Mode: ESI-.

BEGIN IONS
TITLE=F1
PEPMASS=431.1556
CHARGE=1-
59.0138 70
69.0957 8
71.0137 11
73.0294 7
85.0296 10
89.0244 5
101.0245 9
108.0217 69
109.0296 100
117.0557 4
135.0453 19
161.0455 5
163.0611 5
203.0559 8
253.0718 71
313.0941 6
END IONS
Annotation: Ion C19H27O11-, likely [M-H]- of C19H28O11; structure open. Estimated probability 0.84. Collision energy 27.5.
Structure candidates for C19H28O11 [M-H]-, most likely first: 13% COC1C(O)C(C)OC(OC2C(Oc3ccc(O)cc3)OC(CO)C(O)C2O)C1O (in silico); 87% other
Peaks: 59.0138: C2H3O2-; 71.0137: C3H3O2-; 73.0294: C3H5O2-; 85.0296: C4H5O2-; 89.0244: C3H5O3-; 101.0245: C4H5O3-; 108.0217: C6H4O2-•; 109.0296: C6H5O2-; 117.0557: C5H9O3-; 135.0453: C8H7O2-; 161.0455: C6H9O5-; 163.0611: C6H11O5-; 203.0559: C8H11O6-; 253.0718: C12H13O6- (loss of C7H14O5); 313.0941: C14H17O8- (loss of C5H10O3)

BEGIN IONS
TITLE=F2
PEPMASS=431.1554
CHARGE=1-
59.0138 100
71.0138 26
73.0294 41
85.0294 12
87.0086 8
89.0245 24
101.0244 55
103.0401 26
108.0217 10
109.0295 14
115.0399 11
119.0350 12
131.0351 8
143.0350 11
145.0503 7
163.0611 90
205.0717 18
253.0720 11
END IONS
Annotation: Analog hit: 2-Phenylethyl D-rutinoside | CC1OC(OCC2OC(OCCc3ccccc3)C(O)C(O)C2O)C(O)C(O)C1O | [M+HCOO]- | delta -44.0262 | -C2H4O. So [M+HCOO]- of C18H26O9. The formula is firmer than the structure. Collision energy 27.5.
Peaks: 59.0138: C2H3O2-; 71.0138: C3H3O2-; 73.0294: C3H5O2-; 85.0294: C4H5O2-; 87.0086: C3H3O3-; 89.0245: C3H5O3-; 101.0244: C4H5O3-; 103.0401: C4H7O3-; 115.0399: C5H7O3-; 119.0350: C4H7O4-; 131.0351: C5H7O4-; 143.0350: C6H7O4-; 145.0503: C6H9O4-; 163.0611: C6H11O5-; 205.0717: C8H13O6-

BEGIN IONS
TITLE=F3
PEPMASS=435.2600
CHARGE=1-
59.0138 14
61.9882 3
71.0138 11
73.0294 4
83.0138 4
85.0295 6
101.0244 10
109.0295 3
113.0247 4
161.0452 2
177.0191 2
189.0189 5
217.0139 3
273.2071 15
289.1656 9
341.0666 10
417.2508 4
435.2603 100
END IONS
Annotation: The ion is C21H39O9-. Estimated probability 0.99. Collision energy 27.5.
Peaks: 59.0138: C2H3O2-; 71.0138: C3H3O2-; 73.0294: C3H5O2-; 83.0138: C4H3O2-; 85.0295: C4H5O2-; 101.0244: C4H5O3-; 109.0295: C6H5O2-; 113.0247: C5H5O3-; 161.0452: C6H9O5-; 177.0191: C9H5O4-; 273.2071: C15H29O4- (loss of C6H10O5); 289.1656: C14H25O6- (loss of C7H14O3); 417.2508: C21H37O8- (loss of H2O); 435.2603: C21H39O9- precursor

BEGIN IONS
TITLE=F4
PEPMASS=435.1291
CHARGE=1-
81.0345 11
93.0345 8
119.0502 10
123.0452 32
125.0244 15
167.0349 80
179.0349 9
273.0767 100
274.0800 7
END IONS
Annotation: C21H24O10, seen as [M-H]-. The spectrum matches Phloridzin, O=C(CCc1ccc(O)cc1)c1c(O)cc(O)cc1OC1OC(CO)C(O)C(O)C1O (MSI level 2). A positional isomer or stereoisomer could give the same spectrum. Collision energy 27.5.
Peaks: 81.0345: C5H5O-; 93.0345: C6H5O-; 119.0502: C8H7O-; 123.0452: C7H7O2-; 125.0244: C6H5O3-; 167.0349: C8H7O4-; 179.0349: C9H7O4-; 273.0767: C15H13O5- (loss of C6H10O5)

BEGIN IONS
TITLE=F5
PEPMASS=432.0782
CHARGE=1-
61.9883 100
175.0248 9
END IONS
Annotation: Level 4: C16H18NO13-. Collision energy 27.5.
Peaks: 175.0248: C6H7O6-

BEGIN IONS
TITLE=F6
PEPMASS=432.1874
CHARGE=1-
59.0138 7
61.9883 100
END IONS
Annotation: Ion formula probably C19H30NO10-. Estimated probability 0.78. Collision energy 27.5.
Peaks: 59.0138: C2H3O2-

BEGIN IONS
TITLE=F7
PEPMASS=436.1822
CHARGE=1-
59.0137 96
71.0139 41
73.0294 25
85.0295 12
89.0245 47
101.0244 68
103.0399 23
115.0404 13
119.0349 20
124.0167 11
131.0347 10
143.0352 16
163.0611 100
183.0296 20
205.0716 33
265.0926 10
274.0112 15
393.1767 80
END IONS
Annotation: Ion formula probably C18H30NO11-. Estimated probability 0.85. Collision energy 27.5.
Peaks: 59.0137: C2H3O2-; 71.0139: C3H3O2-; 73.0294: C3H5O2-; 85.0295: C4H5O2-; 89.0245: C3H5O3-; 101.0244: C4H5O3-; 103.0399: C4H7O3-; 115.0404: C5H7O3-; 119.0349: C4H7O4-; 124.0167: C6H4O3-•; 131.0347: C5H7O4-; 143.0352: C6H7O4-; 163.0611: C6H11O5-; 183.0296: C8H7O5-; 205.0716: C8H13O6-; 265.0926: C10H17O8- (loss of C8H13NO3); 393.1767: C17H29O10- (loss of HNCO)

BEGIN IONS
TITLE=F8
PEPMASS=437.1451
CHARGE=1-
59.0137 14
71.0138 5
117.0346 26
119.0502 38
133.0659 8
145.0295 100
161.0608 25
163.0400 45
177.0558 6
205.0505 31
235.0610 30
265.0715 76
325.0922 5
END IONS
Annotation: Ion C21H25O10-, likely [M-H]- of C21H26O10; structure open. Estimated probability 0.99. Collision energy 27.5.
Peaks: 59.0137: C2H3O2-; 71.0138: C3H3O2-; 117.0346: C8H5O-; 119.0502: C8H7O-; 133.0659: C9H9O-; 145.0295: C9H5O2-; 161.0608: C10H9O2-; 163.0400: C9H7O3-; 177.0558: C10H9O3-; 205.0505: C11H9O4-; 235.0610: C12H11O5-; 265.0715: C13H13O6- (loss of C8H12O4); 325.0922: C15H17O8- (loss of C6H8O2)

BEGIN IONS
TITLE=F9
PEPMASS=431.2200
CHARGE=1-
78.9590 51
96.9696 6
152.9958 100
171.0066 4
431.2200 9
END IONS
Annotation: Lipid LPA 18:3 (C21H37O7P, [M-H]-); chains and positions are not fixed. Estimated probability 0.97. Collision energy 27.5.
Peaks: 78.9590: O3P-; 96.9696: H2O4P-; 152.9958: C3H6O5P-; 171.0066: C3H8O6P-; 431.2200: C21H36O7P- precursor

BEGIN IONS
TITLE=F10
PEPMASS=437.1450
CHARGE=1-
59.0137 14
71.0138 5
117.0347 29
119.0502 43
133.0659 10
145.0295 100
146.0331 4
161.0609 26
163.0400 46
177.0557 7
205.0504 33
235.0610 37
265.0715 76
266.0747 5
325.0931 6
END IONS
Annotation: Ion C21H25O10-, likely [M-H]- of C21H26O10; structure open. Likely class: Cinnamic acids and derivatives. Estimated probability 0.99. Collision energy 27.5.
Peaks: 59.0137: C2H3O2-; 71.0138: C3H3O2-; 117.0347: C8H5O-; 119.0502: C8H7O-; 133.0659: C9H9O-; 145.0295: C9H5O2-; 161.0609: C10H9O2-; 163.0400: C9H7O3-; 177.0557: C10H9O3-; 205.0504: C11H9O4-; 235.0610: C12H11O5-; 265.0715: C13H13O6- (loss of C8H12O4); 325.0931: C15H17O8- (loss of C6H8O2)

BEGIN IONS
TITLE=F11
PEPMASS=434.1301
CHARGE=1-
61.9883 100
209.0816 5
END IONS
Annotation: Ion formula probably C17H24NO12-. Estimated probability 0.63. Collision energy 27.5.
Peaks: 209.0816: C11H13O4-

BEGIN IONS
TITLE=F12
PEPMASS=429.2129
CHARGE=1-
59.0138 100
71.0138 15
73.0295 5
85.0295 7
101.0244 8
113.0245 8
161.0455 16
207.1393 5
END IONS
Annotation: Ion C21H33O9-, likely [M-H]- of C21H34O9; structure open. Estimated probability 0.72. Collision energy 27.5.
Peaks: 59.0138: C2H3O2-; 71.0138: C3H3O2-; 73.0295: C3H5O2-; 85.0295: C4H5O2-; 101.0244: C4H5O3-; 113.0245: C5H5O3-; 161.0455: C6H9O5-; 207.1393: C13H19O2-

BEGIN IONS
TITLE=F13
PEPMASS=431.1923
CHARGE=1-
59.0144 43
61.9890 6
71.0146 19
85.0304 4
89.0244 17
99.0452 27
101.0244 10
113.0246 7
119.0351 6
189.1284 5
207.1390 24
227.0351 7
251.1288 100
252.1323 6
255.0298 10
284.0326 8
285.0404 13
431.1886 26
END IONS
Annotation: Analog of 12:4+3O fatty acyl hexoside (O=C(O)CC1CCC(=O)C1CC=CCCOC1OC(CO)C(O)C(O)C1O); mass difference +44.0262, +C2H4O. Ion C20H31O10-, neutral C20H32O10. The link is tentative. Collision energy 27.5.
Peaks: 59.0144: C2H3O2-; 71.0146: C3H3O2-; 85.0304: C4H5O2-; 89.0244: C3H5O3-; 99.0452: C5H7O2-; 101.0244: C4H5O3-; 113.0246: C5H5O3-; 119.0351: C4H7O4-; 207.1390: C13H19O2-; 251.1288: C14H19O4- (loss of C6H12O6); 431.1886: C20H31O10- precursor

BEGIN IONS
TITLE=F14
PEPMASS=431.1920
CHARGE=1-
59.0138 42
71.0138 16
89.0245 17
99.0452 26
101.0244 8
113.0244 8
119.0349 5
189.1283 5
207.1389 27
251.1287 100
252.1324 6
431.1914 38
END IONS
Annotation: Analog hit: 12:4+3O fatty acyl hexoside | O=C(O)CC1CCC(=O)C1CC=CCCOC1OC(CO)C(O)C(O)C1O | [M-H]- | delta +44.0262 | +C2H4O. Ion C20H31O10-, neutral C20H32O10. Treat the relationship as a lead only. Collision energy 27.5.
Peaks: 59.0138: C2H3O2-; 71.0138: C3H3O2-; 89.0245: C3H5O3-; 99.0452: C5H7O2-; 101.0244: C4H5O3-; 113.0244: C5H5O3-; 119.0349: C4H7O4-; 207.1389: C13H19O2-; 251.1287: C14H19O4- (loss of C6H12O6); 431.1914: C20H31O10- precursor

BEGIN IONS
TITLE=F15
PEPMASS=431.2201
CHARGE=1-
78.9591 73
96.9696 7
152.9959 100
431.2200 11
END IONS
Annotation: Lipid LPA 18:3 (C21H37O7P, [M-H]-); chains and positions are not fixed. Estimated probability 0.97. Collision energy 27.5.
Peaks: 78.9591: O3P-; 96.9696: H2O4P-; 152.9959: C3H6O5P-; 431.2200: C21H36O7P- precursor

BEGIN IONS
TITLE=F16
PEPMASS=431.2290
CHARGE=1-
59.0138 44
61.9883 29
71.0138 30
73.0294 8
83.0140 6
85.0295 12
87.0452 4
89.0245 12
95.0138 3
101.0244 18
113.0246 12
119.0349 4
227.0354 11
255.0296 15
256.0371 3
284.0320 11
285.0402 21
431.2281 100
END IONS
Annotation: The ion is C21H35O9-. Estimated probability 0.99. Collision energy 27.5.
Peaks: 59.0138: C2H3O2-; 71.0138: C3H3O2-; 73.0294: C3H5O2-; 83.0140: C4H3O2-; 85.0295: C4H5O2-; 87.0452: C4H7O2-; 89.0245: C3H5O3-; 95.0138: C5H3O2-; 101.0244: C4H5O3-; 113.0246: C5H5O3-; 119.0349: C4H7O4-; 227.0354: C13H7O4-; 431.2281: C21H35O9- precursor

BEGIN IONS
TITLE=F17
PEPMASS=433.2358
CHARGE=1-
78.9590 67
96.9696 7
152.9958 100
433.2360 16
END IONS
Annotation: Ion C21H38O7P-, likely [M-H]- of C21H39O7P; structure open. Likely class: Glycerophospholipids. Estimated probability 1.00. Collision energy 27.5.
Peaks: 78.9590: O3P-; 96.9696: H2O4P-; 152.9958: C3H6O5P-; 433.2360: C21H38O7P- precursor

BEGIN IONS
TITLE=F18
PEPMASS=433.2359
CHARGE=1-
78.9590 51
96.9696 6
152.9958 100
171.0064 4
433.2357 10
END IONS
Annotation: Ion C21H38O7P-, likely [M-H]- of C21H39O7P; structure open. Likely class: Glycerophospholipids. Estimated probability 1.00. Collision energy 27.5.
Peaks: 78.9590: O3P-; 96.9696: H2O4P-; 152.9958: C3H6O5P-; 171.0064: C3H8O6P-; 433.2357: C21H38O7P- precursor

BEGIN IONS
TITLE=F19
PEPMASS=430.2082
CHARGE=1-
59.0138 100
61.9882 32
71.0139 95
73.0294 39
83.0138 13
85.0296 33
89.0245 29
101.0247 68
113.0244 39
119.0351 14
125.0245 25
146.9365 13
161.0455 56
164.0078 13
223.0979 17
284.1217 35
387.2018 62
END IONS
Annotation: The ion is C20H32NO9-. Estimated probability 0.96. Collision energy 27.5.
Peaks: 59.0138: C2H3O2-; 71.0139: C3H3O2-; 73.0294: C3H5O2-; 83.0138: C4H3O2-; 85.0296: C4H5O2-; 89.0245: C3H5O3-; 101.0247: C4H5O3-; 113.0244: C5H5O3-; 119.0351: C4H7O4-; 125.0245: C6H5O3-; 161.0455: C6H9O5-; 223.0979: C12H15O4-; 387.2018: C19H31O8- (loss of HNCO)

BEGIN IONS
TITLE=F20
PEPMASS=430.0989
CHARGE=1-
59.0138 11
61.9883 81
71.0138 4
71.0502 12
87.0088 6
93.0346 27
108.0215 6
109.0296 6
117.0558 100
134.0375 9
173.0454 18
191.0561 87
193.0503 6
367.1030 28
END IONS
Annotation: Formula only (level 4): ion C17H20NO12-; adduct uncertain. Collision energy 27.5.
Peaks: 59.0138: C2H3O2-; 71.0138: C3H3O2-; 71.0502: C4H7O-; 87.0088: C3H3O3-; 93.0346: C6H5O-; 109.0296: C6H5O2-; 117.0558: C5H9O3-; 173.0454: C7H9O5-; 191.0561: C7H11O6-; 193.0503: C10H9O4-

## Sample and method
Species named by the depositors: Bergenia purpurascens
Mass spectrometer: Q Exactive
Project: Reference metabolome of Bergenia purpurascens, several tissues, redundant spectra removed
